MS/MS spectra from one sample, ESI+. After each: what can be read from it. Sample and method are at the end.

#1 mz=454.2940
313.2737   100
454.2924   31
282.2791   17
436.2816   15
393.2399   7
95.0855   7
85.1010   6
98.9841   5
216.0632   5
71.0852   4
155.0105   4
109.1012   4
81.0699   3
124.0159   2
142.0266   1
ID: LPE 16:0, C21H44NO7P, [M+H]+; lysophosphatidylethanolamine by its class-specific fragments. Retention 12.6 min.
Annotated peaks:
454.2924 precursor
436.2816 C21H43NO6P+ loss of H2O
393.2399 C19H38O6P+ loss of C2H7NO
313.2737 C19H37O3+
282.2791 C18H36NO+
216.0632 C5H15NO6P+
98.9841 H4O4P+
95.0855 C7H11+
85.1010 C6H13+
71.0852 C5H11+

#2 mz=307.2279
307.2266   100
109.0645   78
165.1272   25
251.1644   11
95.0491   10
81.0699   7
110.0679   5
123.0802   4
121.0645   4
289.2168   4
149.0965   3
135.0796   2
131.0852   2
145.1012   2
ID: The ion is C19H31O3+. Estimated probability 1.00. Retention 12.5 min.
Annotated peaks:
307.2266 precursor
289.2168 C19H29O2+ loss of H2O
251.1644 C15H23O3+ loss of C4H8
165.1272 C11H17O+
123.0802 C8H11O+
121.0645 C8H9O+
109.0645 C7H9O+
95.0491 C6H7O+
81.0699 C6H9+

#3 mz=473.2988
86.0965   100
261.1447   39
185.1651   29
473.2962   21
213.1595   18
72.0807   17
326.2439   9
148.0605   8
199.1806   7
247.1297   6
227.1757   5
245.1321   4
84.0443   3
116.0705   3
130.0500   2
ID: Likely formula C22H40N4O7 ([M+H]+, ion C22H41N4O7+). Estimated probability 0.99. Retention 5.0 min.
Annotated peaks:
473.2962 precursor
326.2439 C17H32N3O3+
261.1447 C11H21N2O5+
247.1297 C10H19N2O5+
245.1321 C19H17+
227.1757 C12H23N2O2+
213.1595 C11H21N2O2+
199.1806 C11H23N2O+
185.1651 C10H21N2O+
148.0605 C5H10NO4+
86.0965 C5H12N+
72.0807 C4H10N+

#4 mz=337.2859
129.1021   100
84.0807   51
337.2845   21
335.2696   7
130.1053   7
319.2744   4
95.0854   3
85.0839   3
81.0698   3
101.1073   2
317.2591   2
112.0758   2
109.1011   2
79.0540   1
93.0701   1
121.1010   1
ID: The ion is C20H37N2O2+. Estimated probability 0.98. Retention 13.2 min.
Annotated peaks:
337.2845 precursor
129.1021 C6H13N2O+
84.0807 C5H10N+

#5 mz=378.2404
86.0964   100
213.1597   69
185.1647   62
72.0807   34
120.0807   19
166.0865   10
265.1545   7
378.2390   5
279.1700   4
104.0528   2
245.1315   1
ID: Likely formula C20H31N3O4 ([M+H]+, ion C20H32N3O4+). Class: Polypeptides. Estimated probability 1.00. Retention 6.1 min.
Annotated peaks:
378.2390 precursor
279.1700 C15H23N2O3+ loss of C5H9NO
265.1545 C14H21N2O3+
213.1597 C11H21N2O2+
185.1647 C10H21N2O+
166.0865 C9H12NO2+
120.0807 C8H10N+
86.0964 C5H12N+
72.0807 C4H10N+
Ranked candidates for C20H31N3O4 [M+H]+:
Ile-Val-Phe, CCC(C)C(N)C(=O)NC(C(=O)NC(Cc1ccccc1)C(=O)O)C(C)C, p=0.44
Leu-Val-Phe, CC(C)CC(N)C(=O)NC(C(=O)NC(Cc1ccccc1)C(=O)O)C(C)C, p=0.04
Val-Ile-Phe, CCC(C)C(NC(=O)C(N)C(C)C)C(=O)NC(Cc1ccccc1)C(=O)O, p=0.03
something else, p=0.49

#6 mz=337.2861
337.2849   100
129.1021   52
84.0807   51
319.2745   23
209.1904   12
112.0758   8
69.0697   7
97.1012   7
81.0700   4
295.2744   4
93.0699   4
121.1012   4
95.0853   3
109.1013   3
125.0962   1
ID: The ion is C20H37N2O2+. Class: Carboxylic acids and derivatives. Estimated probability 0.99. Retention 14.0 min.
Annotated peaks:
337.2849 precursor
319.2745 C20H35N2O+ loss of H2O
295.2744 C18H35N2O+ loss of C2H2O
209.1904 C14H25O+
129.1021 C6H13N2O+
121.1012 C9H13+
112.0758 C6H10NO+
109.1013 C8H13+
97.1012 C7H13+
95.0853 C7H11+
93.0699 C7H9+
84.0807 C5H10N+
81.0700 C6H9+
69.0697 C5H9+

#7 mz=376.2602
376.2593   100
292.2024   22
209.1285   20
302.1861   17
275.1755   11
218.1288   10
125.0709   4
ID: The ion is C21H34N3O3+. Class: Benzene and substituted derivatives. Estimated probability 0.94. Retention 10.4 min.
Annotated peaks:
376.2593 precursor
302.1861 C17H24N3O2+ loss of C4H10O
292.2024 C16H26N3O2+ loss of C5H8O
275.1755 C16H23N2O2+
218.1288 C12H16N3O+
209.1285 C11H17N2O2+
125.0709 C6H9N2O+

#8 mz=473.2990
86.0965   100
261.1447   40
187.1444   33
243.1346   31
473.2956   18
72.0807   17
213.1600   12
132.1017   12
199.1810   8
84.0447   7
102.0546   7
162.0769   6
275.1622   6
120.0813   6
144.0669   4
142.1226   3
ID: Likely formula C22H40N4O7 ([M+H]+, ion C22H41N4O7+). Estimated probability 0.93. Retention 5.8 min.
Annotated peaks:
473.2956 precursor
261.1447 C11H21N2O5+
243.1346 C11H19N2O4+
213.1600 C11H21N2O2+
199.1810 C11H23N2O+
187.1444 C9H19N2O2+
162.0769 C6H12NO4+
132.1017 C6H14NO2+
120.0813 C8H10N+
102.0546 C4H8NO2+
86.0965 C5H12N+
84.0447 C4H6NO+
72.0807 C4H10N+

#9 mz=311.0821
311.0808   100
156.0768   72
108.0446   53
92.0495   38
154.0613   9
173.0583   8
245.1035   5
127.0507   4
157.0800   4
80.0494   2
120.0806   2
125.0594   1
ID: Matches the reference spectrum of Sulfadimethoxine. Formula C12H14N4O4S, ion [M+H]+, structure COc1cc(NS(=O)(=O)c2ccc(N)cc2)nc(OC)n1. Compound class: Benzenoids / Benzene and substituted derivatives. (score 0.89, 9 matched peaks). Retention 7.0 min.
Annotated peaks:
311.0808 precursor
245.1035 C12H13N4O2+ loss of H2O2S
173.0583 C9H7N3O+•
156.0768 C6H10N3O2+
154.0613 C6H8N3O2+
127.0507 C5H7N2O2+
125.0594 C7H9O2+
108.0446 C6H6NO+
92.0495 C6H6N+
80.0494 C5H6N+

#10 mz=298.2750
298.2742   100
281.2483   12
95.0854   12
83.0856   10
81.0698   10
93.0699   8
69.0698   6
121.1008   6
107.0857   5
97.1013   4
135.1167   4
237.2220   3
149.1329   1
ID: The ion is C18H36NO2+. Estimated probability 1.00. Retention 13.7 min.
Annotated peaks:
298.2742 precursor
281.2483 C18H33O2+ loss of NH3
237.2220 C16H29O+ loss of C2H7NO
149.1329 C11H17+
135.1167 C10H15+
121.1008 C9H13+
107.0857 C8H11+
97.1013 C7H13+
95.0854 C7H11+
93.0699 C7H9+
83.0856 C6H11+
81.0698 C6H9+
69.0698 C5H9+

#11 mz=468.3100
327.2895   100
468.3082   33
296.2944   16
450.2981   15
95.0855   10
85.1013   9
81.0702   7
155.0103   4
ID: Fragments are those of a lysophosphatidylethanolamine. Mass fits LPE 17:0, C22H46NO7P, as [M+H]+. Retention 13.1 min.
Annotated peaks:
468.3082 precursor
450.2981 C22H45NO6P+ loss of H2O
327.2895 C20H39O3+
296.2944 C19H38NO+
155.0103 C3H8O5P+
95.0855 C7H11+
85.1013 C6H13+
81.0702 C6H9+

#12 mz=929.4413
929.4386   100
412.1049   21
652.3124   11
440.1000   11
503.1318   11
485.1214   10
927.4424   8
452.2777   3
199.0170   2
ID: No annotation. Retention 11.8 min.

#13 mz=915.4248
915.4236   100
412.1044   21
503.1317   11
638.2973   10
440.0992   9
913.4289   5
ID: No annotation. Retention 11.3 min.

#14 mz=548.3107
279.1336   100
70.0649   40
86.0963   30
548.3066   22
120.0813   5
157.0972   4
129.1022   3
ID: The ion is C27H42N5O7+. Class: Polypeptides. Estimated probability 0.98. Retention 6.1 min.
Annotated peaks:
548.3066 precursor
279.1336 C14H19N2O4+
120.0813 C8H10N+
86.0963 C5H12N+
70.0649 C4H8N+

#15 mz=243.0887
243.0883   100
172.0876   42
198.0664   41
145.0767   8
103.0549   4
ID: lumichrome, Cc1cc2nc3[nH]c(=O)[nH]c(=O)c3nc2cc1C; C12H10N4O2, [M+H]+. No standard was run. Class: Pteridines and derivatives. Estimated probability 0.94. Retention 6.3 min.
Annotated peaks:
243.0883 precursor
198.0664 C11H8N3O+ loss of CH3NO
172.0876 C10H10N3+ loss of C2HNO2
145.0767 C9H9N2+ loss of C3H2N2O2
103.0549 C8H7+
Ranked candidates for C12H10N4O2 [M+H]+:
lumichrome, Cc1cc2nc3[nH]c(=O)[nH]c(=O)c3nc2cc1C, p=0.94
something else, p=0.06

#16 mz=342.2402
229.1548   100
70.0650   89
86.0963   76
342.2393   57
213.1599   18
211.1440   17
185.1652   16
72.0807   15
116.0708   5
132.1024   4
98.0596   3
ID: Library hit: diprotin A; C17H31N3O4; [M+H]+; CCC(C)C(N)C(=O)N1CCCC1C(=O)NC(C(=O)O)C(C)CC. No standard was run, so an isomer is possible. Belongs to Carboxylic acids and derivatives. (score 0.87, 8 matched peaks). Retention 5.5 min.
Annotated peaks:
342.2393 precursor
229.1548 C11H21N2O3+
211.1440 C11H19N2O2+
132.1024 C6H14NO2+
116.0708 C5H10NO2+
98.0596 C5H8NO+
86.0963 C5H12N+
72.0807 C4H10N+
70.0650 C4H8N+

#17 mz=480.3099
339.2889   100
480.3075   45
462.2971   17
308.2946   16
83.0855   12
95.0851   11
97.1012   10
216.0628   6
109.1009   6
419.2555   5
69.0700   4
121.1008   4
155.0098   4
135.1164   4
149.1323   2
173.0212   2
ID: [M+H]+ of LPE 18:1, C23H46NO7P (rule-based lipid annotation). Retention 12.9 min.
Annotated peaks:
480.3075 precursor
462.2971 C23H45NO6P+ loss of H2O
419.2555 C21H40O6P+ loss of C2H7NO
339.2889 C21H39O3+
308.2946 C20H38NO+
216.0628 C5H15NO6P+
155.0098 C3H8O5P+
121.1008 C9H13+
109.1009 C8H13+
97.1012 C7H13+
95.0851 C7H11+
83.0855 C6H11+
69.0700 C5H9+

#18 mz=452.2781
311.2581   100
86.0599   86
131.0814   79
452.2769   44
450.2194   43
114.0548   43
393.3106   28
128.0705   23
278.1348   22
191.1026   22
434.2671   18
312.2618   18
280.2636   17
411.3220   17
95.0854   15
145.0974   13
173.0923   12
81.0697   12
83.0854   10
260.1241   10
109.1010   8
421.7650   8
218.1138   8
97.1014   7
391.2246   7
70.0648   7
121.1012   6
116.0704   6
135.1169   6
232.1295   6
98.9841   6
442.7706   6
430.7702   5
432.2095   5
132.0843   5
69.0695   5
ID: Fragments are those of a lysophosphatidylethanolamine. Mass fits LPE 16:1, C21H42NO7P, as [M+H]+. Retention 12.0 min.
Annotated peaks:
452.2769 precursor
434.2671 C21H41NO6P+ loss of H2O
391.2246 C19H36O6P+ loss of C2H7NO
311.2581 C19H35O3+
280.2636 C18H34NO+
135.1169 C10H15+
128.0705 C6H10NO2+
121.1012 C9H13+
116.0704 C5H10NO2+
114.0548 C5H8NO2+
109.1010 C8H13+
98.9841 H4O4P+
97.1014 C7H13+
95.0854 C7H11+
86.0599 C4H8NO+
83.0854 C6H11+
81.0697 C6H9+
70.0648 C4H8N+
69.0695 C5H9+

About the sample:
Species: Vibrio
Mass spectrometer: impact II
This injection: medium: agar; extract: Wet; strain: Cn26-H1
Dataset: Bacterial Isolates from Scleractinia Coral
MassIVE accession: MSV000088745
